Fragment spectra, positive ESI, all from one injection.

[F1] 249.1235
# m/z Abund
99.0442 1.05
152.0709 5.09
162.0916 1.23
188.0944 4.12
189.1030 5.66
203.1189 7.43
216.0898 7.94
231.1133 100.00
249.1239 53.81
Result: Composition C13H17N2O3+; not identified further. RT 2.9 min.
Assigned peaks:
249.1239 = C13H17N2O3+ (precursor)
231.1133 = C13H15N2O2+ (loss of H2O)
203.1189 = C12H15N2O+ (loss of CH2O2)
189.1030 = C11H13N2O+ (loss of C2H4O2)
152.0709 = C8H10NO2+ (loss of C5H7NO)

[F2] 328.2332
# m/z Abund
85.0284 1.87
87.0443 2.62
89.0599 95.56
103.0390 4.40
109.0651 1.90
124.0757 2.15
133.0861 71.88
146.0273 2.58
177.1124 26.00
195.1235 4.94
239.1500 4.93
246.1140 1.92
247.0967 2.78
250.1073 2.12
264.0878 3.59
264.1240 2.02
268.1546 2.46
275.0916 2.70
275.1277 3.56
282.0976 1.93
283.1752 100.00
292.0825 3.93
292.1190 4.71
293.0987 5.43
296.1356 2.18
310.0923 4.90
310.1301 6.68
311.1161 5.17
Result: C14H34NO7+; most likely C14H30O7 as [M+NH4]+. No structure assigned. Likely class: Organooxygen compounds. RT 2.9 min.
Assigned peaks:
283.1752 = C12H27O7+ (loss of C2H7N)
239.1500 = C10H23O6+ (loss of C4H11NO)
195.1235 = C8H19O5+
177.1124 = C8H17O4+
133.0861 = C6H13O3+
103.0390 = C4H7O3+
89.0599 = C4H9O2+

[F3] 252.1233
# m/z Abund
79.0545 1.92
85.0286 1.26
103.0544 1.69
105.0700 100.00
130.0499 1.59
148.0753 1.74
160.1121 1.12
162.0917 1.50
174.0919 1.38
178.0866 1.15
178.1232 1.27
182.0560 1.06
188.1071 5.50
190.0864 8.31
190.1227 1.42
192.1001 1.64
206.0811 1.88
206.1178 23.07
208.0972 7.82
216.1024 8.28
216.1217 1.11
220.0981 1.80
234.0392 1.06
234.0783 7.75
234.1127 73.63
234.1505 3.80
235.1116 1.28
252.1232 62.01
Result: C13H18NO4+; most likely C13H17NO4 as [M+H]+. No structure assigned. Likely class: Carboxylic acids and derivatives. RT 2.8 min.
Possible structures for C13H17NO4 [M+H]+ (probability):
2-(2-phenylethylamino)pentanedioic acid, O=C(O)CCC(NCCc1ccccc1)C(=O)O (in silico) (10%)
not listed (90%)
Assigned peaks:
252.1232 = C13H18NO4+ (precursor)
234.1127 = C13H16NO3+ (loss of H2O)
216.1024 = C13H14NO2+ (loss of 2 H2O)
208.0972 = C11H14NO3+ (loss of C2H4O)
206.1178 = C12H16NO2+ (loss of CH2O2)
190.0864 = C11H12NO2+ (loss of C2H6O2)
188.1071 = C12H14NO+ (loss of CH2O2 + H2O)
105.0700 = C8H9+

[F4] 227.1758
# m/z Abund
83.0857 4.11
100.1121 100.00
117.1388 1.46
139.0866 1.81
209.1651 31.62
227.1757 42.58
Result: Composition C12H23N2O2+; not identified further. RT 2.8 min.
Assigned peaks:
227.1757 = C12H23N2O2+ (precursor)
209.1651 = C12H21N2O+ (loss of H2O)
100.1121 = C6H14N+
83.0857 = C6H11+

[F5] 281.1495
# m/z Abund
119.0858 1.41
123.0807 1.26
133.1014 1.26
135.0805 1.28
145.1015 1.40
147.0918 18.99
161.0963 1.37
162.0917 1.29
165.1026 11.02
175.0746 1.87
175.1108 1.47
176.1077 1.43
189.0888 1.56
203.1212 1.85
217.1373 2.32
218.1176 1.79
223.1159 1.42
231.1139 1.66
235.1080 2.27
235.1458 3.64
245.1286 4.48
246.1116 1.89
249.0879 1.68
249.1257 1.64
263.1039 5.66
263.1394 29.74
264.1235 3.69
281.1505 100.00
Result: Composition C14H21N2O4+; not identified further. RT 2.8 min.
Assigned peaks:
281.1505 = C14H21N2O4+ (precursor)
264.1235 = C14H18NO4+ (loss of NH3)
263.1394 = C14H19N2O3+ (loss of H2O)
245.1286 = C14H17N2O2+ (loss of 2 H2O)
235.1080 = C12H15N2O3+ (loss of C2H6O)
231.1139 = C13H15N2O2+ (loss of CH6O2)
218.1176 = C13H16NO2+ (loss of CH5NO2)
176.1077 = C11H14NO+
165.1026 = C9H13N2O+
162.0917 = C10H12NO+
161.0963 = C11H13O+
147.0918 = C9H11N2+
145.1015 = C11H13+
135.0805 = C9H11O+
133.1014 = C10H13+
123.0807 = C8H11O+
119.0858 = C9H11+

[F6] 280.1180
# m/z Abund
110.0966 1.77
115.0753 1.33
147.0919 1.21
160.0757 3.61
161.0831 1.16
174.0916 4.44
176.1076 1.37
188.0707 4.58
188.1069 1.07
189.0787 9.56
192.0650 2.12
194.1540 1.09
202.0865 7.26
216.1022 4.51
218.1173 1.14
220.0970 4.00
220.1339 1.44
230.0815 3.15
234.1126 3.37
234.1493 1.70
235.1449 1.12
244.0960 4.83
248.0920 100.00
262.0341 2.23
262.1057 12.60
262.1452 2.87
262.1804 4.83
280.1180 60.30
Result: Composition C14H18NO5+; not identified further. RT 3.0 min.
Assigned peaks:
280.1180 = C14H18NO5+ (precursor)
248.0920 = C13H14NO4+ (loss of CH4O)
220.0970 = C12H14NO3+ (loss of C2H4O2)
216.1022 = C13H14NO2+ (loss of CH2O2 + H2O)
202.0865 = C12H12NO2+ (loss of C2H6O3)
188.0707 = C11H10NO2+ (loss of C3H8O3)
174.0916 = C11H12NO+

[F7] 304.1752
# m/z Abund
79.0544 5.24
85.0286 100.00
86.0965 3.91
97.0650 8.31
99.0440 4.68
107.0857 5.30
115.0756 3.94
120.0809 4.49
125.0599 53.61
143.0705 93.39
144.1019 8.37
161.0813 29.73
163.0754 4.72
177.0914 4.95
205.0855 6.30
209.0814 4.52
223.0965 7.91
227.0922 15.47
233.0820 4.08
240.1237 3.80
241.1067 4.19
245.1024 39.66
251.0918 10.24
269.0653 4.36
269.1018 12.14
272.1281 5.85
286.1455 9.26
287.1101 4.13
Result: CAR 7:1;O2, C14H25NO6, [M+H]+; acylcarnitine by its class-specific fragments. RT 2.7 min.
Assigned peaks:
245.1024 = C11H17O6+ (loss of C3H9N)
241.1067 = C12H17O5+ (loss of C2H9NO)
227.0922 = C11H15O5+ (loss of C3H11NO)
223.0965 = C12H15O4+ (loss of C2H11NO2)
209.0814 = C11H13O4+ (loss of C3H13NO2)
205.0855 = C12H13O3+ (loss of C2H13NO3)
177.0914 = C11H13O2+
163.0754 = C10H11O2+
161.0813 = C7H13O4+
144.1019 = C7H14NO2+
143.0705 = C7H11O3+
125.0599 = C7H9O2+
120.0809 = C8H10N+
107.0857 = C8H11+
99.0440 = C5H7O2+
97.0650 = C6H9O+
85.0286 = C4H5O2+
79.0544 = C6H7+

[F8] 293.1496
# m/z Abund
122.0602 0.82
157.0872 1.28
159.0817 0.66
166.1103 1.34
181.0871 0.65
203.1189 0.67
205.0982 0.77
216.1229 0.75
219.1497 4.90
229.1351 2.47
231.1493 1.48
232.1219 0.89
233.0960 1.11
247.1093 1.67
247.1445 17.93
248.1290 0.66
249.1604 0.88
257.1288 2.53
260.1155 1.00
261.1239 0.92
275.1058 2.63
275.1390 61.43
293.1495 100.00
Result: Composition C15H21N2O4+; not identified further. Possibly formed in the source. RT 2.7 min.
Assigned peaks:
293.1495 = C15H21N2O4+ (precursor)
275.1390 = C15H19N2O3+ (loss of H2O)
257.1288 = C15H17N2O2+ (loss of 2 H2O)
247.1445 = C14H19N2O2+ (loss of CH2O2)
219.1497 = C13H19N2O+ (loss of C2H2O3)

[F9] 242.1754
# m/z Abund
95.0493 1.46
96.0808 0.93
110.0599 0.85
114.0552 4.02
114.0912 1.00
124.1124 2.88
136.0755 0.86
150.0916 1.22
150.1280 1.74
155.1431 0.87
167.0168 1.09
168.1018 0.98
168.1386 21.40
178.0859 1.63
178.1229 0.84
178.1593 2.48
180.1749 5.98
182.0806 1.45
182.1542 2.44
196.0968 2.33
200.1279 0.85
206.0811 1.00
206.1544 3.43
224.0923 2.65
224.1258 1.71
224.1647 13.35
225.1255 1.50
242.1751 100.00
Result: C13H24NO3+; most likely C13H23NO3 as [M+H]+. No structure assigned. RT 2.8 min.
Assigned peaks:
242.1751 = C13H24NO3+ (precursor)
224.1647 = C13H22NO2+ (loss of H2O)
206.1544 = C13H20NO+ (loss of 2 H2O)
182.1542 = C11H20NO+ (loss of C2H4O2)
180.1749 = C12H22N+ (loss of CH2O3)
178.1593 = C12H20N+ (loss of CH2O2 + H2O)
168.1386 = C10H18NO+ (loss of C3H6O2)
168.1018 = C9H14NO2+ (loss of C4H10O)
155.1431 = C10H19O+ (loss of C3H5NO2)
150.1280 = C10H16N+ (loss of C3H8O3)
124.1124 = C8H14N+
114.0912 = C6H12NO+
114.0552 = C5H8NO2+
96.0808 = C6H10N+
95.0493 = C6H7O+

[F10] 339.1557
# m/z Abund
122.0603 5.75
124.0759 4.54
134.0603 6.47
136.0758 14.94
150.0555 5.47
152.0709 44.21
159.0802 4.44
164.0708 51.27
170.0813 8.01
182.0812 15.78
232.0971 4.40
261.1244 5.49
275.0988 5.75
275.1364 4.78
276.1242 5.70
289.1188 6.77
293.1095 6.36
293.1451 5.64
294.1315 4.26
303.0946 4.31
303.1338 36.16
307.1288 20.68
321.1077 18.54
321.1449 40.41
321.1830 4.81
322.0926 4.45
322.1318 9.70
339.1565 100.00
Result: Composition C16H23N2O6+; not identified further. RT 2.7 min.
Assigned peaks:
339.1565 = C16H23N2O6+ (precursor)
321.1449 = C16H21N2O5+ (loss of H2O)
307.1288 = C15H19N2O5+ (loss of CH4O)
303.1338 = C16H19N2O4+ (loss of 2 H2O)
289.1188 = C15H17N2O4+ (loss of CH6O2)
276.1242 = C15H18NO4+ (loss of CH5NO2)
261.1244 = C14H17N2O3+ (loss of C2H6O3)
232.0971 = C13H14NO3+
182.0812 = C9H12NO3+
170.0813 = C8H12NO3+
164.0708 = C9H10NO2+
159.0802 = C11H11O+
152.0709 = C8H10NO2+
150.0555 = C8H8NO2+
136.0758 = C8H10NO+
134.0603 = C8H8NO+
124.0759 = C7H10NO+
122.0603 = C7H8NO+

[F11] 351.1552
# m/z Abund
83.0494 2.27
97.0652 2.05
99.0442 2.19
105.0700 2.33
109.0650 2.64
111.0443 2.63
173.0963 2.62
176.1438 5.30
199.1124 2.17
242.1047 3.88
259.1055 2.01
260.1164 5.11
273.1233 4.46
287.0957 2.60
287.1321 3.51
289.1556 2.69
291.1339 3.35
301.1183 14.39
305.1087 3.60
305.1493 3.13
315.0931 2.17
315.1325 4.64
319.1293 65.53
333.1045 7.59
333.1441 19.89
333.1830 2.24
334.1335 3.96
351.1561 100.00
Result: Best ion formula, uncertain: C17H23N2O6+. RT 2.9 min.
Assigned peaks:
351.1561 = C17H23N2O6+ (precursor)
333.1441 = C17H21N2O5+ (loss of H2O)
319.1293 = C16H19N2O5+ (loss of CH4O)
305.1493 = C16H21N2O4+ (loss of CH2O2)
301.1183 = C16H17N2O4+ (loss of CH6O2)
291.1339 = C15H19N2O4+ (loss of C2H4O2)
289.1556 = C16H21N2O3+ (loss of CH2O3)
273.1233 = C15H17N2O3+ (loss of C2H6O3)
176.1438 = C12H18N+
173.0963 = C12H13O+
111.0443 = C6H7O2+
109.0650 = C7H9O+

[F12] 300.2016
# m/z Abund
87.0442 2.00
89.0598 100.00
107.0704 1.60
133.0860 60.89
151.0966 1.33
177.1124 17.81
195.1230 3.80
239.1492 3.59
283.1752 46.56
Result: Best structure, with high confidence: Hexaethylene glycol, OCCOCCOCCOCCOCCOCCO (C12H26O7, [M+NH4]+). Likely class: Organooxygen compounds. RT 2.9 min.
Possible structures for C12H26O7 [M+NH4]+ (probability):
Hexaethylene glycol, OCCOCCOCCOCCOCCOCCO (95%)
not listed (5%)
Assigned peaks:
283.1752 = C12H27O7+ (loss of NH3)
133.0860 = C6H13O3+ (*CCOCCOCCO)
89.0598 = C4H9O2+ (*CCOCCO)

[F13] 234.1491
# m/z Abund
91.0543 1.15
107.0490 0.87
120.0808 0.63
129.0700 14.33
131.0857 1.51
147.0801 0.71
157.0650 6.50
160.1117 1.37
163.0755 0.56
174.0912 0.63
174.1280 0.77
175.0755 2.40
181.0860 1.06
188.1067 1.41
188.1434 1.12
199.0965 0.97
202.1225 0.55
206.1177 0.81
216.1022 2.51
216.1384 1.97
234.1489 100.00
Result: Composition C14H20NO2+; not identified further. RT 2.9 min.
Assigned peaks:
234.1489 = C14H20NO2+ (precursor)
216.1384 = C14H18NO+ (loss of H2O)
206.1177 = C12H16NO2+ (loss of C2H4)
188.1434 = C13H18N+ (loss of CH2O2)
188.1067 = C12H14NO+ (loss of C2H6O)
175.0755 = C11H11O2+ (loss of C3H9N)
174.1280 = C12H16N+ (loss of C2H4O2)
174.0912 = C11H12NO+ (loss of C3H8O)
160.1117 = C11H14N+ (loss of C3H6O2)
157.0650 = C11H9O+ (loss of C3H11NO)
147.0801 = C10H11O+ (loss of C4H9NO)
131.0857 = C10H11+
129.0700 = C10H9+
120.0808 = C8H10N+
107.0490 = C7H7O+
91.0543 = C7H7+

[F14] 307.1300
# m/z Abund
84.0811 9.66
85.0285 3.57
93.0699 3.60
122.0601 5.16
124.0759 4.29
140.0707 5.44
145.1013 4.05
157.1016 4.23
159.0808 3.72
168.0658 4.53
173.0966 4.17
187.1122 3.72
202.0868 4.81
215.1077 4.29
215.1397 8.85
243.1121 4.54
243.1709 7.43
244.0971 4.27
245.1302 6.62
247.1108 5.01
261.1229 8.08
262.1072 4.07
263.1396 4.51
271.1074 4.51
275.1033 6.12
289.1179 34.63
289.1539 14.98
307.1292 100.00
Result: Composition C15H19N2O5+; not identified further. Possibly formed in the source. RT 2.7 min.
Assigned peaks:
307.1292 = C15H19N2O5+ (precursor)
289.1179 = C15H17N2O4+ (loss of H2O)
275.1033 = C14H15N2O4+ (loss of CH4O)
271.1074 = C15H15N2O3+ (loss of 2 H2O)
263.1396 = C14H19N2O3+ (loss of CO2)
262.1072 = C14H16NO4+ (loss of CH3NO)
261.1229 = C14H17N2O3+ (loss of CH2O2)
244.0971 = C14H14NO3+ (loss of CH5NO2)
215.1077 = C14H15O2+ (loss of CH4N2O3)
202.0868 = C12H12NO2+
187.1122 = C13H15O+
173.0966 = C12H13O+
168.0658 = C8H10NO3+
159.0808 = C11H11O+
157.1016 = C12H13+
145.1013 = C11H13+
140.0707 = C7H10NO2+
124.0759 = C7H10NO+
122.0601 = C7H8NO+
93.0699 = C7H9+
85.0285 = C4H5O2+
84.0811 = C5H10N+

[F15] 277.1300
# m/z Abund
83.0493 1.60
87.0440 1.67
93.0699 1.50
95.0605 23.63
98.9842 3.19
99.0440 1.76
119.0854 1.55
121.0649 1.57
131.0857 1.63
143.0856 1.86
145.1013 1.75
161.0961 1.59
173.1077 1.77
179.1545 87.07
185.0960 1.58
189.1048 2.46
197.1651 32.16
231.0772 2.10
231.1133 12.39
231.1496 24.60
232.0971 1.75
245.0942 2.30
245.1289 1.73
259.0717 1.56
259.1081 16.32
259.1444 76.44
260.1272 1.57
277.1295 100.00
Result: Unknown. RT 3.1 min.

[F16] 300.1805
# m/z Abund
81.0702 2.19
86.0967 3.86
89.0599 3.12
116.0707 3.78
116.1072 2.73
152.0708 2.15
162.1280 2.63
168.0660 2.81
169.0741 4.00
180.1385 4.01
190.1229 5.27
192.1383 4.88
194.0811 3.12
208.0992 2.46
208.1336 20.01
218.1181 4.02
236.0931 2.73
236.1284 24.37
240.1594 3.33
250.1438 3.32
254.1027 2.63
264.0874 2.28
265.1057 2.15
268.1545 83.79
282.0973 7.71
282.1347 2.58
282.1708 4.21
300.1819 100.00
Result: Composition C15H26NO5+; not identified further. RT 3.0 min.
Assigned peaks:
300.1819 = C15H26NO5+ (precursor)
282.1708 = C15H24NO4+ (loss of H2O)
268.1545 = C14H22NO4+ (loss of CH4O)
236.1284 = C13H18NO3+ (loss of C2H8O2)
218.1181 = C13H16NO2+ (loss of C2H10O3)
208.1336 = C12H18NO2+ (loss of C3H8O3)
192.1383 = C12H18NO+
190.1229 = C12H16NO+
180.1385 = C11H18NO+
116.0707 = C5H10NO2+
86.0967 = C5H12N+

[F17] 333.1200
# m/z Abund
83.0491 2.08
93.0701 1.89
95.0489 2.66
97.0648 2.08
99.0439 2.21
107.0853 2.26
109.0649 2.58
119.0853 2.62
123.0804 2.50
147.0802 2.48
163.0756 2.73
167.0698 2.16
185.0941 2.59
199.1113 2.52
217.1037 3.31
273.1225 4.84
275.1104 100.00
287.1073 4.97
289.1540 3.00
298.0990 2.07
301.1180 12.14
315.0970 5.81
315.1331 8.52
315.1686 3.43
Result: Unassigned. RT 3.0 min.

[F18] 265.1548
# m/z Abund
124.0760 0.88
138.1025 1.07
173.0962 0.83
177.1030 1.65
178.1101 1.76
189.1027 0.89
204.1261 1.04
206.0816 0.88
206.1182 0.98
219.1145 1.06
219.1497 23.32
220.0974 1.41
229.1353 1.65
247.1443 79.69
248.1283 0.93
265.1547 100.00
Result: C14H21N2O3+; most likely C14H20N2O3 as [M+H]+. No structure assigned. RT 3.1 min.
Assigned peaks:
265.1547 = C14H21N2O3+ (precursor)
247.1443 = C14H19N2O2+ (loss of H2O)
219.1497 = C13H19N2O+ (loss of CH2O2)

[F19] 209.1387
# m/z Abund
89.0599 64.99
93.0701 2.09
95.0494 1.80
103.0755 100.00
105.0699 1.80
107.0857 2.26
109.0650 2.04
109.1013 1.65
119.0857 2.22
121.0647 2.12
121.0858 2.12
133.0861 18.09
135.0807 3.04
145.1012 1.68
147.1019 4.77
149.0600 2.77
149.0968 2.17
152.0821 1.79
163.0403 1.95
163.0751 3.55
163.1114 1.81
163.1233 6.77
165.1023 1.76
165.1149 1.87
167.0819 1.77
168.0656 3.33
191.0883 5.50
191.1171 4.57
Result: C9H21O5+; most likely C9H20O5 as [M+H]+. No structure assigned. RT 2.7 min.
Possible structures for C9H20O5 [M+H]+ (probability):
COCCOCCOCCOCCO (44%)
not listed (56%)
Assigned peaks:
147.1019 = C7H15O3+ (loss of C2H6O2)
133.0861 = C6H13O3+ (loss of C3H8O2)
103.0755 = C5H11O2+
89.0599 = C4H9O2+

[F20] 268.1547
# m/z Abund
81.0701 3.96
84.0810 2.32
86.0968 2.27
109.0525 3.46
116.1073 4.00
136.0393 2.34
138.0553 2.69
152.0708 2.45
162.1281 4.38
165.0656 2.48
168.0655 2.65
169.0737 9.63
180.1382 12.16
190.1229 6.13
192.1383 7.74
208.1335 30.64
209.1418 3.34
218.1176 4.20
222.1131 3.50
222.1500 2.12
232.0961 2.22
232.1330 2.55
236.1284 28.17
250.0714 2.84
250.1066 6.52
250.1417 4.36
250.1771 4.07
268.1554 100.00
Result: Composition C14H22NO4+; not identified further. May be an in-source fragment of F16. RT 3.0 min.
Assigned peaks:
268.1554 = C14H22NO4+ (precursor)
236.1284 = C13H18NO3+ (loss of CH4O)
232.1330 = C14H18NO2+ (loss of 2 H2O)
222.1500 = C13H20NO2+ (loss of CH2O2)
222.1131 = C12H16NO3+ (loss of C2H6O)
218.1176 = C13H16NO2+ (loss of CH6O2)
209.1418 = C12H19NO2+•
208.1335 = C12H18NO2+ (loss of C2H4O2)
192.1383 = C12H18NO+ (loss of C2H4O3)
190.1229 = C12H16NO+ (loss of C2H6O3)
180.1382 = C11H18NO+ (loss of C3H4O3)
169.0737 = C8H11NO3+•
168.0655 = C8H10NO3+
162.1281 = C11H16N+
152.0708 = C8H10NO2+
138.0553 = C7H8NO2+
136.0393 = C7H6NO2+
116.1073 = C6H14NO+
109.0525 = C6H7NO+•
86.0968 = C5H12N+
84.0810 = C5H10N+
81.0701 = C6H9+

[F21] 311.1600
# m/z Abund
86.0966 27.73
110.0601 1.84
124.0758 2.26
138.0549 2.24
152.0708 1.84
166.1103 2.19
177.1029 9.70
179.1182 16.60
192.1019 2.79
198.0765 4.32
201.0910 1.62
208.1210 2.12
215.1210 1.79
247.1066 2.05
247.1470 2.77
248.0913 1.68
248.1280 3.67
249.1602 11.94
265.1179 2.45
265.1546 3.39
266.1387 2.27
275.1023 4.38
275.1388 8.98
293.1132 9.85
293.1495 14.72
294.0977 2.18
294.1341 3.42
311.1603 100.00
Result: Best ion formula, uncertain: C15H23N2O5+. RT 2.7 min.
Assigned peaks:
311.1603 = C15H23N2O5+ (precursor)
294.1341 = C15H20NO5+ (loss of NH3)
293.1495 = C15H21N2O4+ (loss of H2O)
275.1388 = C15H19N2O3+ (loss of 2 H2O)
266.1387 = C14H20NO4+ (loss of CH3NO)
265.1546 = C14H21N2O3+ (loss of CH2O2)
265.1179 = C13H17N2O4+ (loss of C2H6O)
249.1602 = C14H21N2O2+ (loss of CH2O3)
248.1280 = C14H18NO3+ (loss of CH5NO2)
248.0913 = C13H14NO4+ (loss of C2H9NO)
201.0910 = C13H13O2+
198.0765 = C9H12NO4+
192.1019 = C11H14NO2+
179.1182 = C10H15N2O+
177.1029 = C10H13N2O+
152.0708 = C8H10NO2+
138.0549 = C7H8NO2+
124.0758 = C7H10NO+
110.0601 = C6H8NO+
86.0966 = C5H12N+

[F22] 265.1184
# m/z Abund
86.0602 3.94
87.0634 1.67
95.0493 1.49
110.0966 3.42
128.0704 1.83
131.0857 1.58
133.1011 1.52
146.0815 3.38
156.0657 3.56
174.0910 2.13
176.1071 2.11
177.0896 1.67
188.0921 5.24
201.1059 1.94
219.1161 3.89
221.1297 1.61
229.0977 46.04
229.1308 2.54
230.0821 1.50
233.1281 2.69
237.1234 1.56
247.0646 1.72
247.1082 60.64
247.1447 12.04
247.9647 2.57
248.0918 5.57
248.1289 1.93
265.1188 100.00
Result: Composition C13H17N2O4+; not identified further. RT 2.9 min.
Assigned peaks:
265.1188 = C13H17N2O4+ (precursor)
248.0918 = C13H14NO4+ (loss of NH3)
247.1082 = C13H15N2O3+ (loss of H2O)
229.0977 = C13H13N2O2+ (loss of 2 H2O)
188.0921 = C8H14NO4+ (loss of C5H3N)
156.0657 = C7H10NO3+
146.0815 = C6H12NO3+
110.0966 = C7H12N+
86.0602 = C4H8NO+

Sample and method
Source given for the study: environmental samples
Mass spectrometer: Q Exactive
This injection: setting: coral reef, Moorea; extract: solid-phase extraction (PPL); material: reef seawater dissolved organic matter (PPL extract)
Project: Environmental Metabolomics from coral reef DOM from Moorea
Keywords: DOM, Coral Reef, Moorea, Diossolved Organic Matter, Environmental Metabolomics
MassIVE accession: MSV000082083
